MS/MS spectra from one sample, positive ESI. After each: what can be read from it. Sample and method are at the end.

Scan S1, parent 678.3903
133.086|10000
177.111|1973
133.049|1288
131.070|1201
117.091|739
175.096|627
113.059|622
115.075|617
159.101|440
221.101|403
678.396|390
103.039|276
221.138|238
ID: Ion C29H60NO16+, likely [M+NH4]+ of C29H56O16; structure open. Eluted at 4.9 min.
Assigned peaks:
- m/z 113.059 C6H9O2+
- m/z 115.075 C6H11O2+
- m/z 117.091 C6H13O2+
- m/z 131.070 C6H11O3+
- m/z 133.049 C5H9O4+
- m/z 133.086 C6H13O3+
- m/z 159.101 C8H15O3+
- m/z 175.096 C8H15O4+
- m/z 177.111 C8H17O4+
- m/z 221.101 C9H17O6+
- m/z 678.396 C29H60NO16+ precursor
Chance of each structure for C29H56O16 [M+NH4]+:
- C=COCCOCCOCCOCCOCCOCCOCCOCCOCCOCCOCCOCCOCCOC(=O)O (in silico), p=7%
- CC(C)(C)OC(=O)COCCOCCOCCOCCOCCOCCOCCOCCOCCOCCOCCOC(=O)O (in silico), p=5%
- none of these, p=88%

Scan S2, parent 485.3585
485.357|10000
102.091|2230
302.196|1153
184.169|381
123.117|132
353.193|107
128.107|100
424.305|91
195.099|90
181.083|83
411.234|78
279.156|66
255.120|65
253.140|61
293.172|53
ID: Ion C26H49N2O6+, likely [M+H]+ of C26H48N2O6; structure open. Eluted at 5.5 min.
Assigned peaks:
- m/z 102.091 C5H12NO+
- m/z 123.117 C9H15+
- m/z 128.107 C7H14NO+
- m/z 184.169 C11H22NO+
- m/z 195.099 C6H15N2O5+
- m/z 302.196 C15H28NO5+
- m/z 424.305 C24H42NO5+ (loss of C2H7NO)
- m/z 485.357 C26H49N2O6+ precursor
Chance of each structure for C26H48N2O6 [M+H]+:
- CC1(C)CC(OC(=O)CCC(=O)OC2CC(C)(C)N(CCO)C(C)(C)C2)CC(C)(C)N1CCO, p=49%
- CCON1C(C)(C)CC(OC(=O)CCC(=O)OC2CC(C)(C)N(OCC)C(C)(C)C2)CC1(C)C, p=8%
- none of these, p=43%

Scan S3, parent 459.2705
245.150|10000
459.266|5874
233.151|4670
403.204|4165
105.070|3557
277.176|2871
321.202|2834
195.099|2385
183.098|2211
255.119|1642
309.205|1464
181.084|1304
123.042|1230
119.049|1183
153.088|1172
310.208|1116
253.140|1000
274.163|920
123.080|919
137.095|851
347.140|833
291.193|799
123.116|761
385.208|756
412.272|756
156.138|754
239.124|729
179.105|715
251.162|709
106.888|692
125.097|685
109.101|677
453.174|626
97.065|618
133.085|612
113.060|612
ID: Composition C22H39N2O8+; not identified further. This ion alone may not settle the call. Eluted at 7.7 min.
Assigned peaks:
- m/z 97.065 C6H9O+
- m/z 105.070 C8H9+
- m/z 109.101 C8H13+
- m/z 113.060 C6H9O2+
- m/z 119.049 C8H7O+
- m/z 123.080 C8H11O+
- m/z 123.116 C9H15+
- m/z 125.097 C8H13O+
- m/z 133.085 C6H13O3+
- m/z 137.095 C9H13O+
- m/z 153.088 C4H13N2O4+
- m/z 156.138 C9H18NO+
- m/z 179.105 C11H15O2+
- m/z 183.098 C5H15N2O5+
- m/z 195.099 C6H15N2O5+
- m/z 233.151 C10H21N2O4+
- m/z 239.124 C8H19N2O6+
- m/z 245.150 C11H21N2O4+
- m/z 251.162 C15H23O3+
- m/z 253.140 C9H21N2O6+
- m/z 255.119 C8H19N2O7+
- m/z 274.163 C13H24NO5+
- m/z 277.176 C12H25N2O5+
- m/z 309.205 C18H29O4+
- m/z 321.202 C14H29N2O6+
- m/z 403.204 C18H31N2O8+ (loss of C4H8)
- m/z 459.266 C22H39N2O8+ precursor

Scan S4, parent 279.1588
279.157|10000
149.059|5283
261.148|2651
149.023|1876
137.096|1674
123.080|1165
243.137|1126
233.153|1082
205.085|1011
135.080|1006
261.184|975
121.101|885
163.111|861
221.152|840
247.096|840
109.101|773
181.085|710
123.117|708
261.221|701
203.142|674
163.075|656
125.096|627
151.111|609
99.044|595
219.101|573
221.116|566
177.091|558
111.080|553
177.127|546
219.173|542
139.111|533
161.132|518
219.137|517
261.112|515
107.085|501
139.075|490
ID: Composition C16H23O4+; not identified further. Eluted at 6.2 min.
Assigned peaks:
- m/z 99.044 C5H7O2+
- m/z 107.085 C8H11+
- m/z 109.101 C8H13+
- m/z 111.080 C7H11O+
- m/z 121.101 C9H13+
- m/z 123.080 C8H11O+
- m/z 123.117 C9H15+
- m/z 125.096 C8H13O+
- m/z 135.080 C9H11O+
- m/z 137.096 C9H13O+
- m/z 139.075 C8H11O2+
- m/z 139.111 C9H15O+
- m/z 149.023 C8H5O3+
- m/z 149.059 C9H9O2+
- m/z 151.111 C10H15O+
- m/z 161.132 C12H17+
- m/z 163.075 C10H11O2+
- m/z 163.111 C11H15O+
- m/z 177.091 C11H13O2+
- m/z 177.127 C12H17O+
- m/z 181.085 C10H13O3+ (loss of C6H10O)
- m/z 203.142 C14H19O+ (loss of C2H4O3)
- m/z 205.085 C12H13O3+ (loss of C4H10O)
- m/z 219.101 C13H15O3+ (loss of C3H8O)
- m/z 219.137 C14H19O2+ (loss of C2H4O2)
- m/z 221.116 C13H17O3+ (loss of C3H6O)
- m/z 221.152 C14H21O2+ (loss of C2H2O2)
- m/z 233.153 C15H21O2+ (loss of CH2O2)
- m/z 243.137 C16H19O2+ (loss of 2 H2O)
- m/z 261.148 C16H21O3+ (loss of H2O)
- m/z 279.157 C16H23O4+ precursor

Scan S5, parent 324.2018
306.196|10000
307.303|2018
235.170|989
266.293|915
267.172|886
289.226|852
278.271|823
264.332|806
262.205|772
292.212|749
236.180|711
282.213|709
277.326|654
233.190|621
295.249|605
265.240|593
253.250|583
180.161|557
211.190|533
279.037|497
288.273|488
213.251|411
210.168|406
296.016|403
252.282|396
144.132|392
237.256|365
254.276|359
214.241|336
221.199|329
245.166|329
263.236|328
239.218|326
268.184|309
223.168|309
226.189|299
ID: No confident match or formula. Eluted at 4.6 min.

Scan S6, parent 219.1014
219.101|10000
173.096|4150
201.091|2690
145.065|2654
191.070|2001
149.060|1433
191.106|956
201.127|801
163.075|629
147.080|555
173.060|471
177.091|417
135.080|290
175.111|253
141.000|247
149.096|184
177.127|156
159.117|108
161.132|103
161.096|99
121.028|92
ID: Composition C13H15O3+; not identified further. Eluted at 6.7 min.
Assigned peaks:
- m/z 135.080 C9H11O+ (loss of C4H4O2)
- m/z 145.065 C10H9O+ (loss of C3H6O2)
- m/z 147.080 C10H11O+ (loss of C3H4O2)
- m/z 149.060 C9H9O2+ (loss of C4H6O)
- m/z 149.096 C10H13O+ (loss of C3H2O2)
- m/z 163.075 C10H11O2+ (loss of C3H4O)
- m/z 173.060 C11H9O2+ (loss of C2H6O)
- m/z 173.096 C12H13O+ (loss of CH2O2)
- m/z 175.111 C12H15O+ (loss of CO2)
- m/z 177.091 C11H13O2+ (loss of C2H2O)
- m/z 191.070 C11H11O3+ (loss of C2H4)
- m/z 191.106 C12H15O2+ (loss of CO)
- m/z 201.091 C13H13O2+ (loss of H2O)
- m/z 219.101 C13H15O3+ precursor

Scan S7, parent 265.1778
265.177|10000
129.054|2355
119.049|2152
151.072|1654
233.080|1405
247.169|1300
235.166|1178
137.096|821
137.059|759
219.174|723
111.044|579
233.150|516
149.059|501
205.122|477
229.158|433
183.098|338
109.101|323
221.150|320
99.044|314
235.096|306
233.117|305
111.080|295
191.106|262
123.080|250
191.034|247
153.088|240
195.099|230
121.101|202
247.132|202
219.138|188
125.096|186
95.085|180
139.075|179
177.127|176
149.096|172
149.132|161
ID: Composition C16H25O3+; not identified further. Eluted at 7.1 min.
Assigned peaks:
- m/z 95.085 C7H11+
- m/z 99.044 C5H7O2+
- m/z 109.101 C8H13+
- m/z 111.044 C6H7O2+
- m/z 111.080 C7H11O+
- m/z 119.049 C8H7O+
- m/z 121.101 C9H13+
- m/z 123.080 C8H11O+
- m/z 125.096 C8H13O+
- m/z 129.054 C6H9O3+
- m/z 137.059 C8H9O2+
- m/z 137.096 C9H13O+
- m/z 139.075 C8H11O2+
- m/z 149.059 C9H9O2+
- m/z 149.096 C10H13O+
- m/z 149.132 C11H17+
- m/z 177.127 C12H17O+ (loss of C4H8O2)
- m/z 191.106 C12H15O2+ (loss of C4H10O)
- m/z 205.122 C13H17O2+ (loss of C3H8O)
- m/z 219.138 C14H19O2+ (loss of C2H6O)
- m/z 219.174 C15H23O+ (loss of CH2O2)
- m/z 229.158 C16H21O+ (loss of 2 H2O)
- m/z 247.169 C16H23O2+ (loss of H2O)
- m/z 265.177 C16H25O3+ precursor

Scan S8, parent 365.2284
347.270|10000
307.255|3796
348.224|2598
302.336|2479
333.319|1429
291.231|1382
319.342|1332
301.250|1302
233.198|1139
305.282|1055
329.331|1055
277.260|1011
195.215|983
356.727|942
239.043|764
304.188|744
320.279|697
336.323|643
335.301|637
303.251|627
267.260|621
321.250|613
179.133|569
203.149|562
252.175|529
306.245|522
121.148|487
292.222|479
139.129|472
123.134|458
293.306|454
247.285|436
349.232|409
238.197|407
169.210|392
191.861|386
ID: Unassigned. Eluted at 4.1 min.

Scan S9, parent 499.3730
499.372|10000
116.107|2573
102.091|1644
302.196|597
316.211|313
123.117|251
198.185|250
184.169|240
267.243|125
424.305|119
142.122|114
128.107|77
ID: Ion C27H51N2O6+, likely [M+H]+ of C27H50N2O6; structure open. Eluted at 8.7 min.
Assigned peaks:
- m/z 102.091 C5H12NO+
- m/z 116.107 C6H14NO+
- m/z 123.117 C9H15+
- m/z 142.122 C8H16NO+
- m/z 184.169 C11H22NO+
- m/z 198.185 C12H24NO+
- m/z 267.243 C16H31N2O+
- m/z 302.196 C15H28NO5+
- m/z 316.211 C16H30NO5+
- m/z 424.305 C24H42NO5+ (loss of C3H9NO)
- m/z 499.372 C27H51N2O6+ precursor

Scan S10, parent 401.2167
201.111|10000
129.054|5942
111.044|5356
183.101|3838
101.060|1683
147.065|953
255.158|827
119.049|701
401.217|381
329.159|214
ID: Composition C20H33O8+; not identified further. Class: Carboxylic acids and derivatives. Eluted at 7.8 min.
Assigned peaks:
- m/z 101.060 C5H9O2+
- m/z 111.044 C6H7O2+
- m/z 119.049 C8H7O+
- m/z 129.054 C6H9O3+
- m/z 147.065 C6H11O4+
- m/z 183.101 C10H15O3+
- m/z 201.111 C10H17O4+
- m/z 255.158 C14H23O4+
- m/z 401.217 C20H33O8+ precursor

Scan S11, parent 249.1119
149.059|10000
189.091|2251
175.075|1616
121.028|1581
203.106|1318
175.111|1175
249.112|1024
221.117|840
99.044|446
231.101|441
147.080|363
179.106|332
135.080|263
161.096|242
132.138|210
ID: Composition C14H17O4+; not identified further. Eluted at 6.0 min.
Assigned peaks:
- m/z 99.044 C5H7O2+
- m/z 121.028 C7H5O2+
- m/z 149.059 C9H9O2+
- m/z 175.075 C11H11O2+ (loss of C3H6O2)
- m/z 175.111 C12H15O+ (loss of C2H2O3)
- m/z 189.091 C12H13O2+ (loss of C2H4O2)
- m/z 203.106 C13H15O2+ (loss of CH2O2)
- m/z 221.117 C13H17O3+ (loss of CO)
- m/z 231.101 C14H15O3+ (loss of H2O)
- m/z 249.112 C14H17O4+ precursor

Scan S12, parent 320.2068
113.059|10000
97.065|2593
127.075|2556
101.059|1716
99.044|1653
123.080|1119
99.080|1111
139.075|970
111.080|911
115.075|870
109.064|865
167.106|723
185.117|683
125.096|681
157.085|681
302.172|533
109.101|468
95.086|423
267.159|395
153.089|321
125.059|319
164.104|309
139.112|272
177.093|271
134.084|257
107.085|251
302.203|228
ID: Ion C15H30NO6+, likely [M+NH4]+ of C15H26O6; structure open. Eluted at 4.5 min.
Assigned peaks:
- m/z 95.086 C7H11+
- m/z 97.065 C6H9O+
- m/z 99.044 C5H7O2+
- m/z 99.080 C6H11O+
- m/z 101.059 C5H9O2+
- m/z 109.064 C7H9O+
- m/z 109.101 C8H13+
- m/z 111.080 C7H11O+
- m/z 113.059 C6H9O2+
- m/z 115.075 C6H11O2+
- m/z 123.080 C8H11O+
- m/z 125.096 C8H13O+
- m/z 127.075 C7H11O2+
- m/z 139.075 C8H11O2+
- m/z 157.085 C8H13O3+
- m/z 167.106 C10H15O2+
- m/z 185.117 C10H17O3+
Chance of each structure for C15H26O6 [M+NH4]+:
- CC1(C)OCC(C2OC(C)(C)OC2C2COC(C)(C)O2)O1, p=21%
- none of these, p=79%

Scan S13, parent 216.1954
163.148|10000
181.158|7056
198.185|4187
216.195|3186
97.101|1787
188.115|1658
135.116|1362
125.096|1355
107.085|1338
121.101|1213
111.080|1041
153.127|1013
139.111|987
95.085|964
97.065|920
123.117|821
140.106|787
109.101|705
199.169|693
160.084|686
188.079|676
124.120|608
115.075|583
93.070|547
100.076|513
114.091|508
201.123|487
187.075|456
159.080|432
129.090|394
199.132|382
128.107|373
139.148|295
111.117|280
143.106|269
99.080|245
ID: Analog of 3-hydroxylauric acid (CCCCCCCCCC(O)CC(=O)O); mass difference -0.9840, +HN -O. Likely C12H25NO2, observed as [M+H]+. The scaffold is a hypothesis. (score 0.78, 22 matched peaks). Eluted at 6.1 min.
Assigned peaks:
- m/z 93.070 C7H9+
- m/z 95.085 C7H11+
- m/z 97.065 C6H9O+
- m/z 97.101 C7H13+
- m/z 99.080 C6H11O+
- m/z 100.076 C5H10NO+
- m/z 107.085 C8H11+
- m/z 109.101 C8H13+
- m/z 111.080 C7H11O+
- m/z 111.117 C8H15+
- m/z 114.091 C6H12NO+
- m/z 115.075 C6H11O2+
- m/z 121.101 C9H13+ (loss of C3H13NO2)
- m/z 123.117 C9H15+ (loss of C3H11NO2)
- m/z 128.107 C7H14NO+ (loss of C5H12O)
- m/z 129.090 C7H13O2+ (loss of C5H13N)
- m/z 135.116 C10H15+ (loss of C2H11NO2)
- m/z 139.111 C9H15O+ (loss of C3H11NO)
- m/z 139.148 C10H19+ (loss of C2H7NO2)
- m/z 143.106 C8H15O2+ (loss of C4H11N)
- m/z 163.148 C12H19+ (loss of 2 H2O + NH3)
- m/z 181.158 C12H21O+ (loss of H2O + NH3)
- m/z 198.185 C12H24NO+ (loss of H2O)
- m/z 199.169 C12H23O2+ (loss of NH3)
- m/z 216.195 C12H26NO2+ precursor

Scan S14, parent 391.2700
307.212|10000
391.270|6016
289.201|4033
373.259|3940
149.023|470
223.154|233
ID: Ion C21H35N4O3+, likely [M+H]+ of C21H34N4O3; structure open. Eluted at 6.6 min.
Assigned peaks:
- m/z 149.023 C8H5O3+
- m/z 289.201 C16H25N4O+
- m/z 307.212 C16H27N4O2+ (loss of C5H8O)
- m/z 373.259 C21H33N4O2+ (loss of H2O)
- m/z 391.270 C21H35N4O3+ precursor
Chance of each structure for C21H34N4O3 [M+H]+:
- CCCCC(=O)Nc1cc(NC(=O)CCCC)c(NC(=O)CCCC)cc1N (in silico), p=13%
- CC(C)(C)C(=O)Nc1cc(NC(=O)C(C)(C)C)c(NC(=O)C(C)(C)C)cc1N (in silico), p=5%
- none of these, p=82%

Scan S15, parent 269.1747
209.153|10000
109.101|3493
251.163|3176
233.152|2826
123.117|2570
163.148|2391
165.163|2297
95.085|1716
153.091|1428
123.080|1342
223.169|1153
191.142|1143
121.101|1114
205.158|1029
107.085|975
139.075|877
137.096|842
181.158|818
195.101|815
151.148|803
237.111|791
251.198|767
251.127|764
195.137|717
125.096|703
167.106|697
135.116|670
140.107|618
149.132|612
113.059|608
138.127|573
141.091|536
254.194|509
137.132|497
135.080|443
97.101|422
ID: Composition C15H25O4+; not identified further. Eluted at 6.1 min.
Assigned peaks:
- m/z 95.085 C7H11+
- m/z 97.101 C7H13+
- m/z 107.085 C8H11+
- m/z 109.101 C8H13+
- m/z 113.059 C6H9O2+
- m/z 121.101 C9H13+
- m/z 123.080 C8H11O+
- m/z 123.117 C9H15+
- m/z 125.096 C8H13O+
- m/z 135.080 C9H11O+
- m/z 135.116 C10H15+
- m/z 137.096 C9H13O+
- m/z 137.132 C10H17+
- m/z 139.075 C8H11O2+
- m/z 141.091 C8H13O2+
- m/z 149.132 C11H17+
- m/z 151.148 C11H19+
- m/z 153.091 C9H13O2+
- m/z 163.148 C12H19+
- m/z 165.163 C12H21+
- m/z 167.106 C10H15O2+
- m/z 181.158 C12H21O+ (loss of C3H4O3)
- m/z 191.142 C13H19O+ (loss of C2H6O3)
- m/z 195.101 C11H15O3+ (loss of C4H10O)
- m/z 195.137 C12H19O2+ (loss of C3H6O2)
- m/z 205.158 C14H21O+ (loss of CH2O2 + H2O)
- m/z 209.153 C13H21O2+ (loss of C2H4O2)
- m/z 223.169 C14H23O2+ (loss of CH2O2)
- m/z 233.152 C15H21O2+ (loss of 2 H2O)
- m/z 251.163 C15H23O3+ (loss of H2O)

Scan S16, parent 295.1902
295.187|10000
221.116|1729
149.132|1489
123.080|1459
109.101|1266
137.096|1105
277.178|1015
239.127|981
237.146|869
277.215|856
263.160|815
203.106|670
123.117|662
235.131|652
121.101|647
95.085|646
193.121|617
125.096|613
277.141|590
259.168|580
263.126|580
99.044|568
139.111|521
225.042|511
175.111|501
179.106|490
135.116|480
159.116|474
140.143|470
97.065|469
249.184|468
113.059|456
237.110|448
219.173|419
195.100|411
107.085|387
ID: Composition C17H27O4+; not identified further. Eluted at 5.8 min.
Assigned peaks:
- m/z 95.085 C7H11+
- m/z 97.065 C6H9O+
- m/z 99.044 C5H7O2+
- m/z 107.085 C8H11+
- m/z 109.101 C8H13+
- m/z 113.059 C6H9O2+
- m/z 121.101 C9H13+
- m/z 123.080 C8H11O+
- m/z 123.117 C9H15+
- m/z 125.096 C8H13O+
- m/z 135.116 C10H15+
- m/z 137.096 C9H13O+
- m/z 139.111 C9H15O+
- m/z 149.132 C11H17+
- m/z 159.116 C12H15+
- m/z 175.111 C12H15O+
- m/z 179.106 C11H15O2+
- m/z 193.121 C12H17O2+
- m/z 195.100 C11H15O3+
- m/z 219.173 C15H23O+ (loss of C2H4O3)
- m/z 221.116 C13H17O3+ (loss of C4H10O)
- m/z 235.131 C14H19O3+ (loss of C3H8O)
- m/z 237.110 C13H17O4+ (loss of C4H10)
- m/z 237.146 C14H21O3+ (loss of C3H6O)
- m/z 239.127 C13H19O4+ (loss of C4H8)
- m/z 249.184 C16H25O2+ (loss of CH2O2)
- m/z 259.168 C17H23O2+ (loss of 2 H2O)
- m/z 277.178 C17H25O3+ (loss of H2O)
- m/z 295.187 C17H27O4+ precursor

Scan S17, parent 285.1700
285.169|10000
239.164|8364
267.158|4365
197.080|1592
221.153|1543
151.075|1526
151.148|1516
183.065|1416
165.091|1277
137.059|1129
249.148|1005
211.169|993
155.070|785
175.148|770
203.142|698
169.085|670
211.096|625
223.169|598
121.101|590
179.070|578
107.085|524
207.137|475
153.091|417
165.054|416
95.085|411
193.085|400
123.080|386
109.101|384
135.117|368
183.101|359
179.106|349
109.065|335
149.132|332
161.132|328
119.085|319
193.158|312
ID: Ion C15H25O5+, likely [M+H]+ of C15H24O5; structure open. Eluted at 2.9 min.
Assigned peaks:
- m/z 95.085 C7H11+
- m/z 107.085 C8H11+
- m/z 109.065 C7H9O+
- m/z 109.101 C8H13+
- m/z 121.101 C9H13+
- m/z 123.080 C8H11O+
- m/z 135.117 C10H15+
- m/z 137.059 C8H9O2+
- m/z 151.075 C9H11O2+
- m/z 151.148 C11H19+
- m/z 153.091 C9H13O2+
- m/z 155.070 C8H11O3+
- m/z 165.091 C10H13O2+
- m/z 169.085 C9H13O3+
- m/z 175.148 C13H19+
- m/z 179.106 C11H15O2+
- m/z 183.065 C9H11O4+
- m/z 183.101 C10H15O3+
- m/z 197.080 C10H13O4+ (loss of C5H12O)
- m/z 203.142 C14H19O+ (loss of CH6O4)
- m/z 207.137 C13H19O2+ (loss of C2H6O3)
- m/z 211.096 C11H15O4+ (loss of C4H10O)
- m/z 211.169 C13H23O2+ (loss of C2H2O3)
- m/z 221.153 C14H21O2+ (loss of CH2O2 + H2O)
- m/z 223.169 C14H23O2+ (loss of CH2O3)
- m/z 239.164 C14H23O3+ (loss of CH2O2)
- m/z 249.148 C15H21O3+ (loss of 2 H2O)
- m/z 267.158 C15H23O4+ (loss of H2O)
- m/z 285.169 C15H25O5+ precursor
Chance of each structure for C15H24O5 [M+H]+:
- CCCCC(C)CCCC1=C(O)C(CC(=O)O)OC1=O, p=10%
- none of these, p=90%

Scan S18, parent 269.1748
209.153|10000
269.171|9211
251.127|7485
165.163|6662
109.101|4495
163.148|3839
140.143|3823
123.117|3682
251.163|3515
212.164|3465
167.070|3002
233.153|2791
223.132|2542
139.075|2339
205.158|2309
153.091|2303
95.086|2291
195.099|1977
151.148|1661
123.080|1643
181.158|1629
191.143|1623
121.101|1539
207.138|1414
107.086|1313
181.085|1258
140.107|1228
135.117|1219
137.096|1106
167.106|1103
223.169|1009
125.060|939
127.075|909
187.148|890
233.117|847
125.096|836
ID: Composition C15H25O4+; not identified further. Eluted at 5.0 min.
Assigned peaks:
- m/z 95.086 C7H11+
- m/z 107.086 C8H11+
- m/z 109.101 C8H13+
- m/z 121.101 C9H13+
- m/z 123.080 C8H11O+
- m/z 123.117 C9H15+
- m/z 125.060 C7H9O2+
- m/z 125.096 C8H13O+
- m/z 127.075 C7H11O2+
- m/z 135.117 C10H15+
- m/z 137.096 C9H13O+
- m/z 139.075 C8H11O2+
- m/z 151.148 C11H19+
- m/z 153.091 C9H13O2+
- m/z 163.148 C12H19+
- m/z 165.163 C12H21+
- m/z 167.070 C9H11O3+
- m/z 167.106 C10H15O2+
- m/z 181.085 C10H13O3+ (loss of C5H12O)
- m/z 181.158 C12H21O+ (loss of C3H4O3)
- m/z 187.148 C14H19+ (loss of CH6O4)
- m/z 191.143 C13H19O+ (loss of C2H6O3)
- m/z 205.158 C14H21O+ (loss of CH2O2 + H2O)
- m/z 207.138 C13H19O2+ (loss of C2H6O2)
- m/z 209.153 C13H21O2+ (loss of C2H4O2)
- m/z 223.132 C13H19O3+ (loss of C2H6O)
- m/z 223.169 C14H23O2+ (loss of CH2O2)
- m/z 233.153 C15H21O2+ (loss of 2 H2O)
- m/z 251.163 C15H23O3+ (loss of H2O)
- m/z 269.171 C15H25O4+ precursor

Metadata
Sample origin: Homo sapiens
Instrument: LTQ Orbitrap Velos
Study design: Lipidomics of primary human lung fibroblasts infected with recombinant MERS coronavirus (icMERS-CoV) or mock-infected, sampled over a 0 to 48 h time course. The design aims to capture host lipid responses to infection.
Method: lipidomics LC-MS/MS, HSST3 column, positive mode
Time: 48 h
Treatment: icMERS-CoV infection
Material: primary lung fibroblasts
Dataset: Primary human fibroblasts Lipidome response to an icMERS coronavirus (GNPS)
